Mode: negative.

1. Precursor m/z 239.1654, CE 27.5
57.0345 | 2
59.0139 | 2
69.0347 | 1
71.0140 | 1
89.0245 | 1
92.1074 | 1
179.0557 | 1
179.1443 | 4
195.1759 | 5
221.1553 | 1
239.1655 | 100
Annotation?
Ion formula C14H23O3-; adduct and structure open.
Annotated peaks: 57.0345 C3H5O-; 59.0139 C2H3O2-; 69.0347 C4H5O-; 71.0140 C3H3O2-; 89.0245 C3H5O3-; 179.1443 C12H19O- loss of C2H4O2; 195.1759 C13H23O- loss of CO2; 221.1553 C14H21O2- loss of H2O; 239.1655 C14H23O3- precursor

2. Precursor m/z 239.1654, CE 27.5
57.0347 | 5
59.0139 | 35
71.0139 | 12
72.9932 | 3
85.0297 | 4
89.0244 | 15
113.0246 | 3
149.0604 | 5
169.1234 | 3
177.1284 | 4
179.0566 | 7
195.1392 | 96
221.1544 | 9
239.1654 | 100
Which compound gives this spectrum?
Likely formula C14H24O3 ([M-H]-, ion C14H23O3-).
Annotated peaks: 57.0347 C3H5O-; 59.0139 C2H3O2-; 71.0139 C3H3O2-; 89.0244 C3H5O3-; 177.1284 C12H17O- loss of C2H6O2; 195.1392 C12H19O2- loss of C2H4O; 221.1544 C14H21O2- loss of H2O; 239.1654 C14H23O3- precursor

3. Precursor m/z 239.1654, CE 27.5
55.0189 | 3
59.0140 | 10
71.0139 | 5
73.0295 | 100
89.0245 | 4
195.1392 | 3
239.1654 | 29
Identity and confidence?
Likely formula C14H24O3 ([M-H]-, ion C14H23O3-).
Annotated peaks: 59.0140 C2H3O2-; 71.0139 C3H3O2-; 73.0295 C3H5O2-; 239.1654 C14H23O3- precursor

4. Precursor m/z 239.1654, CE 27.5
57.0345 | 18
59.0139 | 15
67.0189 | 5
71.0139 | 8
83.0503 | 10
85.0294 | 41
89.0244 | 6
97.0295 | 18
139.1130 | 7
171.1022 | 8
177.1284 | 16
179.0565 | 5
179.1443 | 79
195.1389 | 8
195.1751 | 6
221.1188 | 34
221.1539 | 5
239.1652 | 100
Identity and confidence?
Ion formula C14H23O3-; adduct and structure open.
Annotated peaks: 57.0345 C3H5O-; 59.0139 C2H3O2-; 67.0189 C4H3O-; 71.0139 C3H3O2-; 83.0503 C5H7O-; 85.0294 C4H5O2-; 89.0244 C3H5O3-; 97.0295 C5H5O2-; 139.1130 C9H15O-; 171.1022 C9H15O3- loss of C5H8; 177.1284 C12H17O- loss of C2H6O2; 179.1443 C12H19O- loss of C2H4O2; 195.1389 C12H19O2- loss of C2H4O; 195.1751 C13H23O- loss of CO2; 239.1652 C14H23O3- precursor

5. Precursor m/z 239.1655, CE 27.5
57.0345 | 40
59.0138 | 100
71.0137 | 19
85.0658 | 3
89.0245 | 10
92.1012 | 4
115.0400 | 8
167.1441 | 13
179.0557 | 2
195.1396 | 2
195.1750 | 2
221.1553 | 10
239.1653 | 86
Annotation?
Ion formula probably C14H23O3-.
Annotated peaks: 57.0345 C3H5O-; 59.0138 C2H3O2-; 71.0137 C3H3O2-; 89.0245 C3H5O3-; 115.0400 C5H7O3-; 167.1441 C11H19O- loss of C3H4O2; 221.1553 C14H21O2- loss of H2O; 239.1653 C14H23O3- precursor

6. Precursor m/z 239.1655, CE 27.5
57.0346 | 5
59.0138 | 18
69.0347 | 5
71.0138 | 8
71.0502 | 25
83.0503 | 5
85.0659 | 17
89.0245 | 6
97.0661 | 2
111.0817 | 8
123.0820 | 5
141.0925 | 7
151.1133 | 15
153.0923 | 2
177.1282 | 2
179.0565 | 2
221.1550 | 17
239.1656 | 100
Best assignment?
Likely formula C14H24O3 ([M-H]-, ion C14H23O3-).
Annotated peaks: 57.0346 C3H5O-; 59.0138 C2H3O2-; 69.0347 C4H5O-; 71.0138 C3H3O2-; 71.0502 C4H7O-; 83.0503 C5H7O-; 85.0659 C5H9O-; 89.0245 C3H5O3-; 97.0661 C6H9O-; 111.0817 C7H11O-; 123.0820 C8H11O-; 141.0925 C8H13O2- loss of C6H10O; 151.1133 C10H15O- loss of C4H8O2; 153.0923 C9H13O2- loss of C5H10O; 177.1282 C12H17O- loss of C2H6O2; 221.1550 C14H21O2- loss of H2O; 239.1656 C14H23O3- precursor

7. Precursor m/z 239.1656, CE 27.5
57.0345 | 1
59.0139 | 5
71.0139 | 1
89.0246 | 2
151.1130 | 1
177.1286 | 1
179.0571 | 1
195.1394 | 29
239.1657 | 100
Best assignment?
Likely formula C14H24O3 ([M-H]-, ion C14H23O3-).
Annotated peaks: 59.0139 C2H3O2-; 71.0139 C3H3O2-; 89.0246 C3H5O3-; 195.1394 C12H19O2- loss of C2H4O; 239.1657 C14H23O3- precursor

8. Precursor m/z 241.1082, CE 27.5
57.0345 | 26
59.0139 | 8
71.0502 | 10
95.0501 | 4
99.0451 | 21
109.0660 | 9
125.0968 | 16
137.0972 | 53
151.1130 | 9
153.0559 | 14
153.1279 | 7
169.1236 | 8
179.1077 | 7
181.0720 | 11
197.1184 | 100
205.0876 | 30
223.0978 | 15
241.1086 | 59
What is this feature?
Ion formula C12H17O5-; adduct and structure open.
Annotated peaks: 57.0345 C3H5O-; 59.0139 C2H3O2-; 71.0502 C4H7O-; 95.0501 C6H7O-; 99.0451 C5H7O2-; 109.0660 C7H9O-; 125.0968 C8H13O-; 137.0972 C9H13O-; 151.1130 C10H15O- loss of C2H2O4; 153.0559 C8H9O3- loss of C4H8O2; 153.1279 C10H17O- loss of C2O4; 169.1236 C10H17O2- loss of C2O3; 179.1077 C11H15O2- loss of CH2O3; 197.1184 C11H17O3- loss of CO2; 205.0876 C12H13O3- loss of 2 H2O; 223.0978 C12H15O4- loss of H2O; 241.1086 C12H17O5- precursor

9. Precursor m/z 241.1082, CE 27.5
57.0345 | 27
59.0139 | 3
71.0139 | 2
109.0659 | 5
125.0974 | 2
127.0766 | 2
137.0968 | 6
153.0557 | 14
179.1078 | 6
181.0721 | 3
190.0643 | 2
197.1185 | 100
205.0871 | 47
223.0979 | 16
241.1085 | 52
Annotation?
Ion formula C12H17O5-; adduct and structure open.
Annotated peaks: 57.0345 C3H5O-; 109.0659 C7H9O-; 137.0968 C9H13O-; 153.0557 C8H9O3- loss of C4H8O2; 179.1078 C11H15O2- loss of CH2O3; 197.1185 C11H17O3- loss of CO2; 205.0871 C12H13O3- loss of 2 H2O; 223.0979 C12H15O4- loss of H2O; 241.1085 C12H17O5- precursor

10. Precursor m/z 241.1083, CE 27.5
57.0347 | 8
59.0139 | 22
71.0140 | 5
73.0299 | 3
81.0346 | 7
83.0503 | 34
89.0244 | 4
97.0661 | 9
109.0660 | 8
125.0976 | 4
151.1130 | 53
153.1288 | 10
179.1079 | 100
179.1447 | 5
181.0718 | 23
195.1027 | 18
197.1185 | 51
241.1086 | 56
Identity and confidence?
Ion formula C12H17O5-; adduct and structure open.
Annotated peaks: 57.0347 C3H5O-; 59.0139 C2H3O2-; 71.0140 C3H3O2-; 81.0346 C5H5O-; 83.0503 C5H7O-; 89.0244 C3H5O3-; 97.0661 C6H9O-; 109.0660 C7H9O-; 125.0976 C8H13O-; 151.1130 C10H15O- loss of C2H2O4; 153.1288 C10H17O- loss of C2O4; 179.1079 C11H15O2- loss of CH2O3; 195.1027 C11H15O3- loss of CH2O2; 197.1185 C11H17O3- loss of CO2; 241.1086 C12H17O5- precursor

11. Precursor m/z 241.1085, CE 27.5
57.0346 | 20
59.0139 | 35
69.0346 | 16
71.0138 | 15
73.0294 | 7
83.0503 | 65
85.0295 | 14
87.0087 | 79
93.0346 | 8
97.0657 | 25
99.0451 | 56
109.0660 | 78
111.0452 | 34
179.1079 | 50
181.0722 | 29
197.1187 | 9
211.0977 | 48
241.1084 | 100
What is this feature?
Ion formula C12H17O5-; adduct and structure open.
Annotated peaks: 57.0346 C3H5O-; 59.0139 C2H3O2-; 69.0346 C4H5O-; 71.0138 C3H3O2-; 73.0294 C3H5O2-; 83.0503 C5H7O-; 85.0295 C4H5O2-; 87.0087 C3H3O3-; 93.0346 C6H5O-; 97.0657 C6H9O-; 99.0451 C5H7O2-; 109.0660 C7H9O-; 111.0452 C6H7O2-; 179.1079 C11H15O2- loss of CH2O3; 197.1187 C11H17O3- loss of CO2; 211.0977 C11H15O4- loss of CH2O; 241.1084 C12H17O5- precursor

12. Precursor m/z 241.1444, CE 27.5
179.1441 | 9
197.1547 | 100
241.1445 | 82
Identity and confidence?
Ion formula C13H21O4-; adduct and structure open.
Annotated peaks: 179.1441 C12H19O- loss of CH2O3; 197.1547 C12H21O2- loss of CO2; 241.1445 C13H21O4- precursor

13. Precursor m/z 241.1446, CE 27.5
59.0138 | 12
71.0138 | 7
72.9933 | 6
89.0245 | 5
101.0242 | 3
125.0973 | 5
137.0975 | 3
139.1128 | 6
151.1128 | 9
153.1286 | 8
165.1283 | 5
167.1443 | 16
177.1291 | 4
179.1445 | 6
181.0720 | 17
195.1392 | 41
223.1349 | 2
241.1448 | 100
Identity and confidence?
Ion formula C13H21O4-; adduct and structure open.
Annotated peaks: 59.0138 C2H3O2-; 71.0138 C3H3O2-; 72.9933 C2HO3-; 89.0245 C3H5O3-; 101.0242 C4H5O3-; 125.0973 C8H13O-; 137.0975 C9H13O-; 139.1128 C9H15O-; 151.1128 C10H15O- loss of C3H6O3; 153.1286 C10H17O- loss of C3H4O3; 165.1283 C11H17O- loss of C2H4O3; 167.1443 C11H19O- loss of C2H2O3; 177.1291 C12H17O- loss of CH2O2 + H2O; 179.1445 C12H19O- loss of CH2O3; 195.1392 C12H19O2- loss of CH2O2; 223.1349 C13H19O3- loss of H2O; 241.1448 C13H21O4- precursor

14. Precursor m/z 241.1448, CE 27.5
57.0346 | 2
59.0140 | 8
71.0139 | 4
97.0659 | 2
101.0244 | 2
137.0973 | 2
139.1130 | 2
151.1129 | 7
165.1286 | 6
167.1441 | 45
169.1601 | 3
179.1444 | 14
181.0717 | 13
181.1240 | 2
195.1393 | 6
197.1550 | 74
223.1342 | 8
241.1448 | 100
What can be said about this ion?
Ion formula C13H21O4-; adduct and structure open.
Annotated peaks: 59.0140 C2H3O2-; 71.0139 C3H3O2-; 151.1129 C10H15O- loss of C3H6O3; 165.1286 C11H17O- loss of C2H4O3; 167.1441 C11H19O- loss of C2H2O3; 179.1444 C12H19O- loss of CH2O3; 195.1393 C12H19O2- loss of CH2O2; 197.1550 C12H21O2- loss of CO2; 223.1342 C13H19O3- loss of H2O; 241.1448 C13H21O4- precursor

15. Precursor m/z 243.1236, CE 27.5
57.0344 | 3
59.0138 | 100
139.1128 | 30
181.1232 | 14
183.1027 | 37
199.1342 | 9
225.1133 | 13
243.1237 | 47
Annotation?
Ion formula C12H19O5-; adduct and structure open.
Annotated peaks: 59.0138 C2H3O2-; 139.1128 C9H15O-; 181.1232 C11H17O2- loss of CH2O3; 183.1027 C10H15O3- loss of C2H4O2; 199.1342 C11H19O3- loss of CO2; 225.1133 C12H17O4- loss of H2O; 243.1237 C12H19O5- precursor

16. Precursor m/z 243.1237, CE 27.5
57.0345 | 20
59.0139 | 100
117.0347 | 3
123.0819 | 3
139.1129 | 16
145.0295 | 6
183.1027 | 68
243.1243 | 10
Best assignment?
Ion formula C12H19O5-; adduct and structure open.
Annotated peaks: 57.0345 C3H5O-; 59.0139 C2H3O2-; 139.1129 C9H15O-; 145.0295 C9H5O2- loss of C3H14O3; 183.1027 C10H15O3- loss of C2H4O2; 243.1243 C12H19O5- precursor

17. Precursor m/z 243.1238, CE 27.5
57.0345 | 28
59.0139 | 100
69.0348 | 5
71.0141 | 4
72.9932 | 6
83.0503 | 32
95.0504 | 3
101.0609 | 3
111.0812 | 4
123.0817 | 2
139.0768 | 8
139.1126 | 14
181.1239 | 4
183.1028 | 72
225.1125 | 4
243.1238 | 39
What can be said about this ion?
Ion formula C12H19O5-; adduct and structure open.
Annotated peaks: 57.0345 C3H5O-; 59.0139 C2H3O2-; 69.0348 C4H5O-; 71.0141 C3H3O2-; 72.9932 C2HO3-; 83.0503 C5H7O-; 139.0768 C8H11O2-; 139.1126 C9H15O-; 181.1239 C11H17O2- loss of CH2O3; 183.1028 C10H15O3- loss of C2H4O2; 243.1238 C12H19O5- precursor

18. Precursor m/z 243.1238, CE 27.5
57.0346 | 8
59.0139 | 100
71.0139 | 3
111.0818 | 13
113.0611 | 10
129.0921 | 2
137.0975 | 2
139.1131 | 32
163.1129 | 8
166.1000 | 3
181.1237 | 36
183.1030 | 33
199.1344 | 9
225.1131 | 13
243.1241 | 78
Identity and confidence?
Ion formula C12H19O5-; adduct and structure open.
Annotated peaks: 57.0346 C3H5O-; 59.0139 C2H3O2-; 111.0818 C7H11O-; 113.0611 C6H9O2-; 139.1131 C9H15O-; 163.1129 C11H15O- loss of CH4O4; 181.1237 C11H17O2- loss of CH2O3; 183.1030 C10H15O3- loss of C2H4O2; 199.1344 C11H19O3- loss of CO2; 225.1131 C12H17O4- loss of H2O; 243.1241 C12H19O5- precursor

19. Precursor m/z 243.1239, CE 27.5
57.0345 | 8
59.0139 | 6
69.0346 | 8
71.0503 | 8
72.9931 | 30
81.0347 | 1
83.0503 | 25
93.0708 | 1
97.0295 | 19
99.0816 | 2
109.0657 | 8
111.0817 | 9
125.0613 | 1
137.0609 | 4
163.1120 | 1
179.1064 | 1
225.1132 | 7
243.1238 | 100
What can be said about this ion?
Ion formula C12H19O5-; adduct and structure open.
Annotated peaks: 57.0345 C3H5O-; 59.0139 C2H3O2-; 69.0346 C4H5O-; 71.0503 C4H7O-; 72.9931 C2HO3-; 81.0347 C5H5O-; 83.0503 C5H7O-; 93.0708 C7H9-; 97.0295 C5H5O2-; 99.0816 C6H11O-; 109.0657 C7H9O-; 111.0817 C7H11O-; 125.0613 C7H9O2-; 137.0609 C8H9O2-; 225.1132 C12H17O4- loss of H2O; 243.1238 C12H19O5- precursor

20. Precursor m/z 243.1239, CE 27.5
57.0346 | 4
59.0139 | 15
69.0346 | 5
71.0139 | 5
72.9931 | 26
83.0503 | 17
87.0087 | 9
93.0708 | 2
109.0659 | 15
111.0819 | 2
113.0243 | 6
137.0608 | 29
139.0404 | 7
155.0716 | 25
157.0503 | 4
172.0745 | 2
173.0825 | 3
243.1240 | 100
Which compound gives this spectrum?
Ion formula C12H19O5-; adduct and structure open.
Annotated peaks: 57.0346 C3H5O-; 59.0139 C2H3O2-; 69.0346 C4H5O-; 71.0139 C3H3O2-; 72.9931 C2HO3-; 83.0503 C5H7O-; 87.0087 C3H3O3-; 93.0708 C7H9-; 109.0659 C7H9O-; 111.0819 C7H11O-; 113.0243 C5H5O3-; 137.0608 C8H9O2-; 139.0404 C7H7O3-; 155.0716 C8H11O3- loss of C4H8O2; 157.0503 C7H9O4- loss of C5H10O; 173.0825 C8H13O4- loss of C4H6O; 243.1240 C12H19O5- precursor

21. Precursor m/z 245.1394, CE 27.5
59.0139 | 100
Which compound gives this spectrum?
Likely formula C12H22O5 ([M-H]-, ion C12H21O5-).
Annotated peaks: 59.0139 C2H3O2-

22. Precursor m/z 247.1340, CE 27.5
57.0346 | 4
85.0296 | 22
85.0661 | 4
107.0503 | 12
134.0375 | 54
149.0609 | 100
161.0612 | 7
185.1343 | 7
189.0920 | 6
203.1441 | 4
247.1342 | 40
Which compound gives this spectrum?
Ion formula C15H19O3-; adduct and structure open.
Annotated peaks: 57.0346 C3H5O-; 85.0296 C4H5O2-; 107.0503 C7H7O-; 134.0375 C8H6O2-•; 149.0609 C9H9O2- loss of C6H10O; 161.0612 C10H9O2- loss of C5H10O; 185.1343 C14H17- loss of CH2O3; 189.0920 C12H13O2- loss of C3H6O; 203.1441 C14H19O- loss of CO2; 247.1342 C15H19O3- precursor

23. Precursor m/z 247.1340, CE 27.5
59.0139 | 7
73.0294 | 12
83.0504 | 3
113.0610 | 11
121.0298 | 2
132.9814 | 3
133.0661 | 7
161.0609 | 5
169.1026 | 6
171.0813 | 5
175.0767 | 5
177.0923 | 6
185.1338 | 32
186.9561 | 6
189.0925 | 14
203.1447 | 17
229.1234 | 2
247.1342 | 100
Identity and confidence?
Ion formula C15H19O3-; adduct and structure open.
Annotated peaks: 59.0139 C2H3O2-; 73.0294 C3H5O2-; 83.0504 C5H7O-; 113.0610 C6H9O2-; 121.0298 C7H5O2-; 133.0661 C9H9O-; 161.0609 C10H9O2- loss of C5H10O; 169.1026 C13H13- loss of C2H6O3; 171.0813 C12H11O- loss of C3H8O2; 175.0767 C11H11O2- loss of C4H8O; 177.0923 C11H13O2- loss of C4H6O; 185.1338 C14H17- loss of CH2O3; 189.0925 C12H13O2- loss of C3H6O; 203.1447 C14H19O- loss of CO2; 229.1234 C15H17O2- loss of H2O; 247.1342 C15H19O3- precursor

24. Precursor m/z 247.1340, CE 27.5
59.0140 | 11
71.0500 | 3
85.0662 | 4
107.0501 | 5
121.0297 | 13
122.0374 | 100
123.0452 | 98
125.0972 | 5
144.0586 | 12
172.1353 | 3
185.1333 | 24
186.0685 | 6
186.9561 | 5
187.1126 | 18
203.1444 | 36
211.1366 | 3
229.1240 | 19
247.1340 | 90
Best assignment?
Ion formula C15H19O3-; adduct and structure open.
Annotated peaks: 59.0140 C2H3O2-; 107.0501 C7H7O-; 121.0297 C7H5O2-; 122.0374 C7H6O2-•; 123.0452 C7H7O2-; 125.0972 C8H13O-; 144.0586 C10H8O-•; 185.1333 C14H17- loss of CH2O3; 187.1126 C13H15O- loss of C2H4O2; 203.1444 C14H19O- loss of CO2; 229.1240 C15H17O2- loss of H2O; 247.1340 C15H19O3- precursor

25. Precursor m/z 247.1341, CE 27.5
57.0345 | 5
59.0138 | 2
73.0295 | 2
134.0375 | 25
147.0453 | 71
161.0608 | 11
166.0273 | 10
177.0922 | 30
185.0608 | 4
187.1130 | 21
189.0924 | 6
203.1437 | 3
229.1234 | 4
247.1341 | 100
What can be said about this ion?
Ion formula C15H19O3-; adduct and structure open.
Annotated peaks: 57.0345 C3H5O-; 134.0375 C8H6O2-•; 147.0453 C9H7O2-; 161.0608 C10H9O2- loss of C5H10O; 177.0922 C11H13O2- loss of C4H6O; 185.0608 C12H9O2- loss of C3H10O; 187.1130 C13H15O- loss of C2H4O2; 189.0924 C12H13O2- loss of C3H6O; 229.1234 C15H17O2- loss of H2O; 247.1341 C15H19O3- precursor

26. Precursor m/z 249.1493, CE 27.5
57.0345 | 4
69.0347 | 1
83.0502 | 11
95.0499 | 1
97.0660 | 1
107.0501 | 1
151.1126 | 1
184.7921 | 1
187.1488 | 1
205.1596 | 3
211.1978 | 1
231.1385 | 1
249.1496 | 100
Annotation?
Ion formula C15H21O3-; adduct and structure open.
Annotated peaks: 57.0345 C3H5O-; 69.0347 C4H5O-; 83.0502 C5H7O-; 95.0499 C6H7O-; 97.0660 C6H9O-; 107.0501 C7H7O-; 151.1126 C10H15O- loss of C5H6O2; 187.1488 C14H19- loss of CH2O3; 205.1596 C14H21O- loss of CO2; 231.1385 C15H19O2- loss of H2O; 249.1496 C15H21O3- precursor

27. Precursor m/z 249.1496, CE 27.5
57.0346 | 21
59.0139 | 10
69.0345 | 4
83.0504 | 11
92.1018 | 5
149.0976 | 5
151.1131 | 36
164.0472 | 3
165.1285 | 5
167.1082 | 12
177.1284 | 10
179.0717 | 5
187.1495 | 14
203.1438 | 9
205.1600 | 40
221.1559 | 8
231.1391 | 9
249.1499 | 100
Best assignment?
Ion formula C15H21O3-; adduct and structure open.
Annotated peaks: 57.0346 C3H5O-; 59.0139 C2H3O2-; 69.0345 C4H5O-; 83.0504 C5H7O-; 149.0976 C10H13O-; 151.1131 C10H15O- loss of C5H6O2; 165.1285 C11H17O- loss of C4H4O2; 167.1082 C10H15O2- loss of C5H6O; 177.1284 C12H17O- loss of C3H4O2; 179.0717 C10H11O3- loss of C5H10; 187.1495 C14H19- loss of CH2O3; 203.1438 C14H19O- loss of CH2O2; 205.1600 C14H21O- loss of CO2; 221.1559 C14H21O2- loss of CO; 231.1391 C15H19O2- loss of H2O; 249.1499 C15H21O3- precursor

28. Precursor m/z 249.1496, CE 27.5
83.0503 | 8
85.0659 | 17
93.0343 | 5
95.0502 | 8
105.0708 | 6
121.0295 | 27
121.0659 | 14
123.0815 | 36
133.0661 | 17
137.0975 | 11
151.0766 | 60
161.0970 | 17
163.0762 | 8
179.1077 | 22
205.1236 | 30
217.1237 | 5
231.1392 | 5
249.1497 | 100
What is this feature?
Ion formula C15H21O3-; adduct and structure open.
Annotated peaks: 83.0503 C5H7O-; 85.0659 C5H9O-; 93.0343 C6H5O-; 95.0502 C6H7O-; 105.0708 C8H9-; 121.0295 C7H5O2-; 121.0659 C8H9O-; 123.0815 C8H11O-; 133.0661 C9H9O-; 137.0975 C9H13O-; 151.0766 C9H11O2- loss of C6H10O; 161.0970 C11H13O- loss of C4H8O2; 163.0762 C10H11O2- loss of C5H10O; 179.1077 C11H15O2- loss of C4H6O; 205.1236 C13H17O2- loss of C2H4O; 217.1237 C14H17O2- loss of CH4O; 231.1392 C15H19O2- loss of H2O; 249.1497 C15H21O3- precursor

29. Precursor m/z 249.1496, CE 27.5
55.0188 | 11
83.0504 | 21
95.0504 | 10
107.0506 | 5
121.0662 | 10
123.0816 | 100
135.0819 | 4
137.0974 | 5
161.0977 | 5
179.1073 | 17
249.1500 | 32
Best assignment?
Ion formula C15H21O3-; adduct and structure open.
Annotated peaks: 55.0188 C3H3O-; 83.0504 C5H7O-; 95.0504 C6H7O-; 107.0506 C7H7O-; 121.0662 C8H9O-; 123.0816 C8H11O-; 137.0974 C9H13O-; 161.0977 C11H13O- loss of C4H8O2; 179.1073 C11H15O2- loss of C4H6O; 249.1500 C15H21O3- precursor

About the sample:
Source given for the study: Illicium henryi
Instrument: Q Exactive
Study: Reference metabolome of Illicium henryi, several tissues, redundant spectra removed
